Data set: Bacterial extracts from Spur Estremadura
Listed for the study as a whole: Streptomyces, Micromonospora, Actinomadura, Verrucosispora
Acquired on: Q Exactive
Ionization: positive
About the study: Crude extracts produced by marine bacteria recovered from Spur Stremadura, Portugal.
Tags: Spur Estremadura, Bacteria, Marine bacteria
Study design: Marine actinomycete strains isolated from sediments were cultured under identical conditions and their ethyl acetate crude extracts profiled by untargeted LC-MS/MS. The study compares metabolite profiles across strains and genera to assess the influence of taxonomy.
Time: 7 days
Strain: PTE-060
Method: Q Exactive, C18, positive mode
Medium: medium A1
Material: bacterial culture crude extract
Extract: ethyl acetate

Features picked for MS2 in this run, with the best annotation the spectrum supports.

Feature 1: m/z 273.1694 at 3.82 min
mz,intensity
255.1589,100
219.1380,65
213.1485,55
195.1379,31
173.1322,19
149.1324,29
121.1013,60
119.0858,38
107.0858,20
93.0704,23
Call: C14H25O5+; most likely C14H24O5 as [M+H]+. No structure assigned.
Assigned peaks: 255.1589 C14H23O4+ (H2O lost) | 219.1380 C14H19O2+ (3 H2O lost) | 213.1485 C12H21O3+ (C2H4O2 lost) | 195.1379 C12H19O2+ (C2H6O3 lost) | 173.1322 C13H17+ | 149.1324 C11H17+ | 121.1013 C9H13+ | 119.0858 C9H11+ | 107.0858 C8H11+ | 93.0704 C7H9+

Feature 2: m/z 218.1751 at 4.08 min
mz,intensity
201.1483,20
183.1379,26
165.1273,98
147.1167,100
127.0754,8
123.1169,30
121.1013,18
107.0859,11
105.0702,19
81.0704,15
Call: C11H24NO3+; most likely C11H20O3 as [M+NH4]+. No structure assigned.
Assigned peaks: 201.1483 C11H21O3+ (NH3 lost) | 183.1379 C11H19O2+ (H2O + NH3 lost) | 165.1273 C11H17O+ (2 H2O + NH3 lost) | 147.1167 C11H15+ (H9NO3 lost) | 123.1169 C9H15+ (C2H9NO3 lost) | 121.1013 C9H13+ (C2H11NO3 lost) | 107.0859 C8H11+ | 105.0702 C8H9+ | 81.0704 C6H9+
Ranked candidates for C11H20O3 [M+NH4]+: 0.09 CC(O)CCCCCC1CCC(=O)O1 (in silico) | 0.03 CC(C)(O)CCCCC1CCC(=O)O1 (in silico) | 0.03 CCC(O)CCCCC1CCC(=O)O1 (in silico) | 0.85 not listed

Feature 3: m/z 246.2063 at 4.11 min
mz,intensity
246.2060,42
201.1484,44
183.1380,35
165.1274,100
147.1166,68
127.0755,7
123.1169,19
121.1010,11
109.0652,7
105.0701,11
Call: Composition C13H28NO3+; not identified further.
Assigned peaks: 246.2060 C13H28NO3+ precursor | 201.1484 C11H21O3+ (C2H7N lost) | 183.1380 C11H19O2+ (C2H9NO lost) | 165.1274 C11H17O+ (C2H11NO2 lost) | 147.1166 C11H15+ (C2H13NO3 lost) | 127.0755 C7H11O2+ | 123.1169 C9H15+ | 121.1010 C9H13+ | 109.0652 C7H9O+ | 105.0701 C8H9+

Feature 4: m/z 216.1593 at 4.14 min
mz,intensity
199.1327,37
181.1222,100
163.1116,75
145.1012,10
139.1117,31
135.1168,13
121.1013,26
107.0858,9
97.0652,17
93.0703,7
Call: C11H22NO3+; most likely C11H18O3 as [M+NH4]+. No structure assigned.
Assigned peaks: 199.1327 C11H19O3+ (NH3 lost) | 181.1222 C11H17O2+ (H2O + NH3 lost) | 163.1116 C11H15O+ (2 H2O + NH3 lost) | 145.1012 C11H13+ (H9NO3 lost) | 139.1117 C9H15O+ (C2H7NO2 lost) | 135.1168 C10H15+ (CH7NO3 lost) | 121.1013 C9H13+ (C2H9NO3 lost) | 107.0858 C8H11+ | 97.0652 C6H9O+ | 93.0703 C7H9+
Ranked candidates for C11H18O3 [M+NH4]+: 0.30 5-(6-oxoheptyl)oxolan-2-one, CC(=O)CCCCCC1CCC(=O)O1 | 0.12 undecane-2,5,10-trione, CC(=O)CCCCC(=O)CCC(C)=O | 0.04 CC(=O)CCCCC1OC(=O)CC1C (in silico) | 0.54 not listed

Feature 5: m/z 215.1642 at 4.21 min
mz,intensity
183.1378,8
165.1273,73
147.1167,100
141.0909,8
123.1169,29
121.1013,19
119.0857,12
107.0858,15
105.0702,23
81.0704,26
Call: Composition C12H23O3+; not identified further.
Assigned peaks: 183.1378 C11H19O2+ (CH4O lost) | 165.1273 C11H17O+ (CH6O2 lost) | 147.1167 C11H15+ (CH8O3 lost) | 141.0909 C8H13O2+ (C4H10O lost) | 123.1169 C9H15+ (C3H8O3 lost) | 121.1013 C9H13+ (C3H10O3 lost) | 119.0857 C9H11+ (C3H12O3 lost) | 107.0858 C8H11+ | 105.0702 C8H9+ | 81.0704 C6H9+

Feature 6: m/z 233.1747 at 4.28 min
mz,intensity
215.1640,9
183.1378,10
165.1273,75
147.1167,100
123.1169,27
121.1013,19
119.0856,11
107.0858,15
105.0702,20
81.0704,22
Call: C12H25O4+; most likely C12H24O4 as [M+H]+. No structure assigned. Likely class: Fatty Acyls.
Assigned peaks: 215.1640 C12H23O3+ (H2O lost) | 183.1378 C11H19O2+ (CH6O2 lost) | 165.1273 C11H17O+ (CH8O3 lost) | 147.1167 C11H15+ (CH10O4 lost) | 123.1169 C9H15+ | 121.1013 C9H13+ | 119.0856 C9H11+ | 107.0858 C8H11+ | 105.0702 C8H9+ | 81.0704 C6H9+

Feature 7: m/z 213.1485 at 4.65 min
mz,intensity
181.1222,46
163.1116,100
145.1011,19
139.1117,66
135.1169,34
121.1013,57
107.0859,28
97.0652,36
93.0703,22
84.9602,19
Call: C12H21O3+; most likely C12H20O3 as [M+H]+. No structure assigned.
Assigned peaks: 181.1222 C11H17O2+ (CH4O lost) | 163.1116 C11H15O+ (CH6O2 lost) | 145.1011 C11H13+ (CH8O3 lost) | 139.1117 C9H15O+ (C3H6O2 lost) | 135.1169 C10H15+ (C2H6O3 lost) | 121.1013 C9H13+ (C3H8O3 lost) | 107.0859 C8H11+ | 97.0652 C6H9O+ | 93.0703 C7H9+

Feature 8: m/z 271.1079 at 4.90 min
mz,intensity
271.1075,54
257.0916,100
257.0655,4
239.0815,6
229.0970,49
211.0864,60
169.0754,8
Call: C15H15N2O3+; most likely C15H14N2O3 as [M+H]+. No structure assigned.
Assigned peaks: 271.1075 C15H15N2O3+ precursor | 257.0916 C14H13N2O3+ (CH2 lost) | 239.0815 C14H11N2O2+ (CH4O lost) | 229.0970 C13H13N2O2+ (C2H2O lost) | 211.0864 C13H11N2O+ (C2H4O2 lost) | 169.0754 C11H9N2+
Ranked candidates for C15H14N2O3 [M+H]+: 0.14 Sphecoline C, COC(=O)c1cc2c([nH]c3ccccc32)c(C(C)O)n1 | 0.04 COC(=O)c1cc2c([nH]c3ccccc32)c(CCO)n1 (in silico) | 0.82 not listed

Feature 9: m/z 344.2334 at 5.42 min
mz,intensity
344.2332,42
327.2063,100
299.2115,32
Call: C20H30N3O2+; most likely C20H29N3O2 as [M+H]+. No structure assigned.
Assigned peaks: 344.2332 C20H30N3O2+ precursor | 327.2063 C20H27N2O2+ (NH3 lost) | 299.2115 C19H27N2O+ (CH3NO lost)

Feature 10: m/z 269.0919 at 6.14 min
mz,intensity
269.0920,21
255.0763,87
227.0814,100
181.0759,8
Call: C15H13N2O3+; most likely C15H12N2O3 as [M+H]+. No structure assigned.
Assigned peaks: 269.0920 C15H13N2O3+ precursor | 255.0763 C14H11N2O3+ (CH2 lost) | 227.0814 C13H11N2O2+ (C2H2O lost) | 181.0759 C12H9N2+ (C3H4O3 lost)
Ranked candidates for C15H12N2O3 [M+H]+: 0.25 COC(=O)c1cc2c([nH]c3ccccc32)c(C(C)=O)n1 | 0.05 COC(=O)c1cc2c([nH]c3ccccc32)c(C=CO)n1 (in silico) | 0.05 COC(=O)c1nc(C=O)c2[nH]c3ccccc3c2c1C | 0.65 not listed

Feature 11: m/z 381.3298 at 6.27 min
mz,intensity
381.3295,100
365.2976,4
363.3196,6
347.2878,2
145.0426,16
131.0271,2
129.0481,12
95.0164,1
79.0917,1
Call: Unknown.

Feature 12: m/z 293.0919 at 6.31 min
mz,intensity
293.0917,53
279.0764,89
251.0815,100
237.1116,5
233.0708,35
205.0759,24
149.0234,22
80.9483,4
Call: C17H13N2O3+; most likely C17H12N2O3 as [M+H]+. No structure assigned.
Assigned peaks: 293.0917 C17H13N2O3+ precursor | 279.0764 C16H11N2O3+ (CH2 lost) | 251.0815 C15H11N2O2+ (C2H2O lost) | 233.0708 C15H9N2O+ (C2H4O2 lost) | 205.0759 C14H9N2+ (C3H4O3 lost) | 149.0234 C8H5O3+
Ranked candidates for C17H12N2O3 [M+H]+: 0.38 methyl 1-(furan-3-yl)-9H-pyrido[3,4-b]indole-3-carboxylate, COC(=O)c1cc2c([nH]c3ccccc32)c(-c2ccoc2)n1 | 0.21 methyl 1-(furan-2-yl)-9H-pyrido[3,4-b]indole-3-carboxylate, COC(=O)c1cc2c([nH]c3ccccc32)c(-c2ccco2)n1 | 0.41 not listed
